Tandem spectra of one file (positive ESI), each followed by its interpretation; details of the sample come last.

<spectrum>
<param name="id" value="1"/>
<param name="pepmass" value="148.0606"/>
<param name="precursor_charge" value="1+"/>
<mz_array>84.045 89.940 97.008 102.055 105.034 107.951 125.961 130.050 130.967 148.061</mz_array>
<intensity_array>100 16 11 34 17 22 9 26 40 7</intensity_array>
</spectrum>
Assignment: The ion is C5H10NO4+. Class: Carboxylic acids and derivatives. Possibly formed in the source. Elutes at 0.7 min.
Annotated peaks: m/z 84.045 C4H6NO+ loss of CH2O2 + H2O; m/z 102.055 C4H8NO2+ loss of CH2O2; m/z 130.050 C5H8NO3+ loss of H2O; m/z 148.061 precursor

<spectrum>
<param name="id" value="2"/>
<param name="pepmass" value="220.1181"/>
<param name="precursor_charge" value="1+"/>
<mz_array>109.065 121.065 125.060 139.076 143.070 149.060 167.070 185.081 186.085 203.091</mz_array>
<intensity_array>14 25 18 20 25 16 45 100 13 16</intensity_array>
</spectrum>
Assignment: Ion C9H18NO5+, likely [M+NH4]+ of C9H14O5; structure open. Elutes at 0.8 min.
Annotated peaks: m/z 109.065 C7H9O+; m/z 121.065 C8H9O+ loss of CH9NO4; m/z 125.060 C7H9O2+ loss of C2H9NO3; m/z 139.076 C8H11O2+ loss of CH7NO3; m/z 143.070 C7H11O3+ loss of C2H7NO2; m/z 149.060 C9H9O2+ loss of H9NO3; m/z 167.070 C9H11O3+ loss of 2 H2O + NH3; m/z 185.081 C9H13O4+ loss of H2O + NH3; m/z 203.091 C9H15O5+ loss of NH3
Ranked candidates for C9H14O5 [M+NH4]+: 3-hydroxy-4-(6-oxooxan-2-yl)butanoic acid, O=C(O)CC(O)CC1CCCC(=O)O1, p=0.04; 4-oxononanedioic acid, O=C(O)CCCCC(=O)CCC(=O)O, p=0.04; O=C(O)CCC1CCC(CC(=O)O)O1 (in silico), p=0.03; something else, p=0.89

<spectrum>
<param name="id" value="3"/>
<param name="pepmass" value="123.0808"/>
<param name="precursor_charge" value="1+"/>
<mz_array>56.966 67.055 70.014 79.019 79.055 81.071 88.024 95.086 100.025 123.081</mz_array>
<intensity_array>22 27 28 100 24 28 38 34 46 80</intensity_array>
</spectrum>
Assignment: Ion C8H11O+, likely [M+H]+ of C8H10O; structure open. Elutes at 1.3 min.
Annotated peaks: m/z 67.055 C5H7+ loss of C3H4O; m/z 79.019 C5H3O+ loss of C3H8; m/z 79.055 C6H7+ loss of C2H4O; m/z 81.071 C6H9+ loss of C2H2O; m/z 95.086 C7H11+ loss of CO; m/z 123.081 precursor

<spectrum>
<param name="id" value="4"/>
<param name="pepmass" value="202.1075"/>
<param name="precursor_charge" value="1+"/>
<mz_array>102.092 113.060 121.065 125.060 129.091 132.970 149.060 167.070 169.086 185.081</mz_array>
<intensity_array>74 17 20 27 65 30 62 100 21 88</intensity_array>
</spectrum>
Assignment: The ion is C9H16NO4+. Elutes at 1.1 min.
Annotated peaks: m/z 113.060 C6H9O2+ loss of C3H7NO2; m/z 121.065 C8H9O+ loss of CH7NO3; m/z 125.060 C7H9O2+ loss of C2H7NO2; m/z 129.091 C7H13O2+ loss of C2H3NO2; m/z 149.060 C9H9O2+ loss of 2 H2O + NH3; m/z 167.070 C9H11O3+ loss of H2O + NH3; m/z 185.081 C9H13O4+ loss of NH3

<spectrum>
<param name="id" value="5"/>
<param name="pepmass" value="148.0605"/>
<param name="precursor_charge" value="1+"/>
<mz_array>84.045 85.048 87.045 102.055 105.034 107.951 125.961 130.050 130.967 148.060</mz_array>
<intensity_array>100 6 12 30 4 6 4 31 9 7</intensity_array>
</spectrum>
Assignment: [M+H]+ of glutamic acid (C5H9NO4); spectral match. C(CC(=O)O)C(N)C(=O)O. (Carboxylic acids and derivatives). Elutes at 0.4 min.
Annotated peaks: m/z 84.045 C4H6NO+ loss of CH2O2 + H2O; m/z 102.055 C4H8NO2+ loss of CH2O2; m/z 130.050 C5H8NO3+ loss of H2O; m/z 148.060 precursor

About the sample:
Organism or sample type: Homo sapiens
Acquired on: Q Exactive
Study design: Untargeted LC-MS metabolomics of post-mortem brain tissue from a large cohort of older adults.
Sample: material: brain tissue
Dataset: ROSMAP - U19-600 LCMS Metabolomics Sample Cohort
